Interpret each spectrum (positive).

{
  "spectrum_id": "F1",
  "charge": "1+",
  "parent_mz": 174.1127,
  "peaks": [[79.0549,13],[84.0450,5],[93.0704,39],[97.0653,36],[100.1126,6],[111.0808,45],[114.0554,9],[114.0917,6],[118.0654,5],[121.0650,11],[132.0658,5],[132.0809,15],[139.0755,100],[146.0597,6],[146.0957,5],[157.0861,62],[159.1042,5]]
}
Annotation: Composition C8H16NO3+; not identified further. Estimated probability 1.00. Retention 169 s.
Fragment ions: 157.0861 = C8H13O3+ (loss of NH3) | 139.0755 = C8H11O2+ (loss of H2O + NH3) | 121.0650 = C8H9O+ (loss of 2 H2O + NH3) | 111.0808 = C7H11O+ (loss of CH5NO2) | 97.0653 = C6H9O+ (loss of C2H7NO2) | 93.0704 = C7H9+ (loss of CH7NO3) | 79.0549 = C6H7+ (loss of C2H9NO3)

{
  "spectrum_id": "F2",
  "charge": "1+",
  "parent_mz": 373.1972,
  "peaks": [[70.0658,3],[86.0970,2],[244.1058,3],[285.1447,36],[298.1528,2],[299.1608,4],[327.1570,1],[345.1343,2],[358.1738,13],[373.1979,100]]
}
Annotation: Ion C17H29N2O7+, likely [M+H]+ of C17H28N2O7; structure open. Estimated probability 0.91. Retention 169 s.
Fragment ions: 373.1979 = C17H29N2O7+ precursor | 358.1738 = C16H26N2O7+• | 327.1570 = C15H23N2O6+ (loss of C2H6O) | 299.1608 = C14H23N2O5+ (loss of C3H6O2) | 285.1447 = C13H21N2O5+ (loss of C4H8O2) | 86.0970 = C5H12N+ | 70.0658 = C4H8N+

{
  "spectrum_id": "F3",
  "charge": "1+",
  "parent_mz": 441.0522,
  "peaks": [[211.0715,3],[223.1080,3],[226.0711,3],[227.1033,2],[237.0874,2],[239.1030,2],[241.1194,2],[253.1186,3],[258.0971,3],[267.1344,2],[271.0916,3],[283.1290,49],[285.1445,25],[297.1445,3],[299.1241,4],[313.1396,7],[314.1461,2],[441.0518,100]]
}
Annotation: No confident match or formula. Retention 171 s.

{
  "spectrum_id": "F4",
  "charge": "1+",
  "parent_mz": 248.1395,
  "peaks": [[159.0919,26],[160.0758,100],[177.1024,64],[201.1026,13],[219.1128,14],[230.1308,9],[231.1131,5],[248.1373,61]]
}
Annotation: Unassigned. Retention 171 s.

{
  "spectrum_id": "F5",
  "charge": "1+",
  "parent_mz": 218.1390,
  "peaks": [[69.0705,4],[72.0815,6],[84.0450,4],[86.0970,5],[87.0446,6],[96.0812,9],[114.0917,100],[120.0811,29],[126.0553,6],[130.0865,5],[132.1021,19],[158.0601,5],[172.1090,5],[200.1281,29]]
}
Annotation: Composition C10H20NO4+; not identified further. Estimated probability 1.00. Retention 173 s.
Fragment ions: 200.1281 = C10H18NO3+ (loss of H2O) | 132.1021 = C6H14NO2+ (loss of C4H6O2) | 130.0865 = C6H12NO2+ (loss of C4H8O2) | 120.0811 = C8H10N+ (loss of C2H10O4) | 114.0917 = C6H12NO+ | 96.0812 = C6H10N+ | 87.0446 = C4H7O2+ | 86.0970 = C5H12N+ | 84.0450 = C4H6NO+ | 72.0815 = C4H10N+ | 69.0705 = C5H9+

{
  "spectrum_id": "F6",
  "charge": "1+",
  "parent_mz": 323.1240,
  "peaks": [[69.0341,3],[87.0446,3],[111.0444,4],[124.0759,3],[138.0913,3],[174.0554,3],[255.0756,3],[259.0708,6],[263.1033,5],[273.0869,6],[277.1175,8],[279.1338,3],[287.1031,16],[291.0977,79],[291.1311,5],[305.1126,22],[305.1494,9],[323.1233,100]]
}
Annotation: Composition C15H19N2O6+; not identified further. Estimated probability 0.99. Retention 174 s.
Fragment ions: 323.1233 = C15H19N2O6+ precursor | 291.0977 = C14H15N2O5+ (loss of CH4O) | 287.1031 = C15H15N2O4+ (loss of 2 H2O) | 273.0869 = C14H13N2O4+ (loss of CH6O2) | 263.1033 = C13H15N2O4+ (loss of C2H4O2) | 174.0554 = C10H8NO2+ | 138.0913 = C8H12NO+ | 124.0759 = C7H10NO+ | 111.0444 = C6H7O2+ | 87.0446 = C4H7O2+ | 69.0341 = C4H5O+

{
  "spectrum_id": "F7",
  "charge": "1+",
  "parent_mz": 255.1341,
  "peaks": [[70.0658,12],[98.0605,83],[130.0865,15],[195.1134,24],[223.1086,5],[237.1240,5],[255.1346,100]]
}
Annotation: Ion C12H19N2O4+, likely [M+H]+ of C12H18N2O4; structure open. Estimated probability 0.71. Retention 175 s.
Structure candidates for C12H18N2O4 [M+H]+, most likely first: 0.27 COC(=O)C1CCCN1C(=O)C1CCCC(=O)N1 | 0.73 none of these
Fragment ions: 255.1346 = C12H19N2O4+ precursor | 237.1240 = C12H17N2O3+ (loss of H2O) | 223.1086 = C11H15N2O3+ (loss of CH4O) | 195.1134 = C10H15N2O2+ (loss of C2H4O2) | 130.0865 = C6H12NO2+ | 98.0605 = C5H8NO+ | 70.0658 = C4H8N+

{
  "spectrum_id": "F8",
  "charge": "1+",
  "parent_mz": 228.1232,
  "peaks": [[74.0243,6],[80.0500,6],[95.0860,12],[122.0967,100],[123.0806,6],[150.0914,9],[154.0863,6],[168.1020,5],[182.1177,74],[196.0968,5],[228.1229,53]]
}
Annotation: Ion C11H18NO4+, likely [M+H]+ of C11H17NO4; structure open. Estimated probability 0.91. Retention 175 s.
Structure candidates for C11H17NO4 [M+H]+, most likely first: 0.15 C=C(C)C1CNC(C(=O)O)C1CC(=O)OC (in silico) | 0.85 none of these
Fragment ions: 228.1229 = C11H18NO4+ precursor | 196.0968 = C10H14NO3+ (loss of CH4O) | 182.1177 = C10H16NO2+ (loss of CH2O2) | 168.1020 = C9H14NO2+ (loss of C2H4O2) | 154.0863 = C8H12NO2+ (loss of C3H6O2) | 150.0914 = C9H12NO+ (loss of C2H6O3) | 123.0806 = C8H11O+ | 122.0967 = C8H12N+ | 95.0860 = C7H11+ | 80.0500 = C5H6N+ | 74.0243 = C2H4NO2+

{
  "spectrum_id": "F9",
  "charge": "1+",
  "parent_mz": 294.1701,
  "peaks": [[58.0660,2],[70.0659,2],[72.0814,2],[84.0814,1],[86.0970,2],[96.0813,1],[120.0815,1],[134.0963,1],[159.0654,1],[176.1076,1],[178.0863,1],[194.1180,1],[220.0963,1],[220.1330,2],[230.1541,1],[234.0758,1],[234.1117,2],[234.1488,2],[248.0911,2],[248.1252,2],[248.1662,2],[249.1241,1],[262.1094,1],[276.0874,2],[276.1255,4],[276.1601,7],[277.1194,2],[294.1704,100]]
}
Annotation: Composition C16H24NO4+; not identified further. Estimated probability 0.98. Retention 176 s.
Fragment ions: 294.1704 = C16H24NO4+ precursor | 276.1601 = C16H22NO3+ (loss of H2O) | 248.1662 = C15H22NO2+ (loss of CH2O2) | 234.1488 = C14H20NO2+ (loss of C2H4O2) | 230.1541 = C15H20NO+ (loss of CH2O2 + H2O) | 220.1330 = C13H18NO2+ (loss of C3H6O2) | 194.1180 = C11H16NO2+ | 178.0863 = C10H12NO2+ | 176.1076 = C11H14NO+ | 159.0654 = C7H11O4+ | 134.0963 = C9H12N+ | 120.0815 = C8H10N+ | 96.0813 = C6H10N+ | 86.0970 = C5H12N+ | 84.0814 = C5H10N+ | 72.0814 = C4H10N+ | 70.0659 = C4H8N+ | 58.0660 = C3H8N+

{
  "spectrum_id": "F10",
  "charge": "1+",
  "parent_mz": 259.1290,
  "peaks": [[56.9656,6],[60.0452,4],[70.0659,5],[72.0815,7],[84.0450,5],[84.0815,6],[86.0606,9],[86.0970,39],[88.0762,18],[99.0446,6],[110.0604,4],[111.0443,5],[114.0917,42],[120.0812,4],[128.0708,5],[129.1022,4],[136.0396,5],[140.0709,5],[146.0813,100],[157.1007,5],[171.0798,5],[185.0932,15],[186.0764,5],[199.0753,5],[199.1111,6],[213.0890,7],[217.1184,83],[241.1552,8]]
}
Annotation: Ion C11H19N2O5+, likely [M+H]+ of C11H18N2O5; structure open. Estimated probability 0.83. Retention 177 s.
Fragment ions: 217.1184 = C9H17N2O4+ (loss of C2H2O) | 186.0764 = C8H12NO4+ (loss of C3H7NO) | 185.0932 = C8H13N2O3+ (loss of C3H6O2) | 146.0813 = C6H12NO3+ | 140.0709 = C7H10NO2+ | 136.0396 = C7H6NO2+ | 129.1022 = C6H13N2O+ | 128.0708 = C6H10NO2+ | 120.0812 = C8H10N+ | 114.0917 = C6H12NO+ | 111.0443 = C6H7O2+ | 110.0604 = C6H8NO+ | 99.0446 = C5H7O2+ | 88.0762 = C4H10NO+ | 86.0970 = C5H12N+ | 86.0606 = C4H8NO+ | 84.0815 = C5H10N+ | 84.0450 = C4H6NO+ | 72.0815 = C4H10N+ | 70.0659 = C4H8N+ | 60.0452 = C2H6NO+

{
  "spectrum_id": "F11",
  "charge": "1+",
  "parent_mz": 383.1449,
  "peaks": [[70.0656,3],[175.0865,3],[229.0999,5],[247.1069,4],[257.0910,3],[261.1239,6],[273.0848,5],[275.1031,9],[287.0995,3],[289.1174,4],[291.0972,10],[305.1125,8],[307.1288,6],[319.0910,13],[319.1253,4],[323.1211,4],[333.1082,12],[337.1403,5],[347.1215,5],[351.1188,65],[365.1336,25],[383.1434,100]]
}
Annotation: No annotation. Retention 178 s.

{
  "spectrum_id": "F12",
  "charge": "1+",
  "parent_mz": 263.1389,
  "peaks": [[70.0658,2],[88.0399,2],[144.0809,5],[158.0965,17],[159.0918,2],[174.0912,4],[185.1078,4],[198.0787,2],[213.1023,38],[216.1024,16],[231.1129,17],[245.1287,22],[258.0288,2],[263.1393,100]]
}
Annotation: Composition C14H19N2O3+; not identified further. Estimated probability 1.00. Retention 181 s.
Fragment ions: 263.1393 = C14H19N2O3+ precursor | 245.1287 = C14H17N2O2+ (loss of H2O) | 231.1129 = C13H15N2O2+ (loss of CH4O) | 216.1024 = C13H14NO2+ (loss of CH5NO) | 213.1023 = C13H13N2O+ (loss of CH6O2) | 185.1078 = C12H13N2+ (loss of C2H6O3) | 174.0912 = C11H12NO+ (loss of C3H7NO2) | 159.0918 = C10H11N2+ | 158.0965 = C11H12N+ | 144.0809 = C10H10N+ | 88.0399 = C3H6NO2+ | 70.0658 = C4H8N+

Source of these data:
Source given for the study: dissolved organic matter
Instrument: Q Exactive Plus
Preparation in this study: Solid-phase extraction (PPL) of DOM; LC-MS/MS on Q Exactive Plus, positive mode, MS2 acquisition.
Sample: material: dissolved organic matter, PPL extract
Title: NIOZ data for DOM interlaboratory study
Tags: NIOZ DOM interlaboratory study data
